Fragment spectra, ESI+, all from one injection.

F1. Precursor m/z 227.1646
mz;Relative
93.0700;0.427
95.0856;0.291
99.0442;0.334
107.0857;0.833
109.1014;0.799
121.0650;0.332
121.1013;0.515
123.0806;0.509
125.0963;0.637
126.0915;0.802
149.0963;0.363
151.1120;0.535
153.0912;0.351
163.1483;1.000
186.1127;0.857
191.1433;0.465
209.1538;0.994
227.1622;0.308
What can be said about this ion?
Composition C13H23O3+; not identified further. Eluted at 290 s.
Peaks:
  227.1622 C13H23O3+ precursor
  209.1538 C13H21O2+ (H2O lost)
  191.1433 C13H19O+ (2 H2O lost)
  163.1483 C12H19+ (CH2O2 + H2O lost)
  153.0912 C9H13O2+ (C4H10O lost)
  151.1120 C10H15O+ (C3H8O2 lost)
  149.0963 C10H13O+ (C3H10O2 lost)
  125.0963 C8H13O+ (C5H10O2 lost)
  123.0806 C8H11O+ (C5H12O2 lost)
  121.1013 C9H13+ (C4H10O3 lost)
  121.0650 C8H9O+ (C5H14O2 lost)
  109.1014 C8H13+ (C5H10O3 lost)
  107.0857 C8H11+ (C5H12O3 lost)
  99.0442 C5H7O2+ (C8H16O lost)
  95.0856 C7H11+ (C6H12O3 lost)
  93.0700 C7H9+ (C6H14O3 lost)

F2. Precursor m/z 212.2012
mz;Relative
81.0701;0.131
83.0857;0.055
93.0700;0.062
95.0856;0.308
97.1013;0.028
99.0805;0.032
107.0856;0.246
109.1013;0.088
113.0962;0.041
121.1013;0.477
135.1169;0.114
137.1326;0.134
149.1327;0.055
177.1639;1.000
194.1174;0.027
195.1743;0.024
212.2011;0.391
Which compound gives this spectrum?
Composition C13H26NO+; not identified further. Eluted at 290 s.
Peaks:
  212.2011 C13H26NO+ precursor
  177.1639 C13H21+ (H2O + NH3 lost)
  149.1327 C11H17+ (C2H9NO lost)
  137.1326 C10H17+ (C3H9NO lost)
  135.1169 C10H15+ (C3H11NO lost)
  113.0962 C7H13O+ (C6H13N lost)
  109.1013 C8H13+ (C5H13NO lost)
  107.0856 C8H11+ (C5H15NO lost)
  95.0856 C7H11+ (C6H15NO lost)
  93.0700 C7H9+ (C6H17NO lost)
  83.0857 C6H11+ (C7H15NO lost)
  81.0701 C6H9+ (C7H17NO lost)

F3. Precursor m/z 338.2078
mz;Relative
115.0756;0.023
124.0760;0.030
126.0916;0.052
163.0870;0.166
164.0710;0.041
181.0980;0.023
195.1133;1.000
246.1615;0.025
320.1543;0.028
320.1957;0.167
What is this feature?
Ion C17H28N3O4+, likely [M+H]+ of C17H27N3O4; structure open. Eluted at 291 s.
Peaks:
  195.1133 C10H15N2O2+ (C7H13NO2 lost)
  164.0710 C9H10NO2+ (C8H18N2O2 lost)
  163.0870 C9H11N2O+ (C8H17NO3 lost)
  126.0916 C7H12NO+

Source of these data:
Source given for the study: environmental samples
MS platform: Q Exactive
Material: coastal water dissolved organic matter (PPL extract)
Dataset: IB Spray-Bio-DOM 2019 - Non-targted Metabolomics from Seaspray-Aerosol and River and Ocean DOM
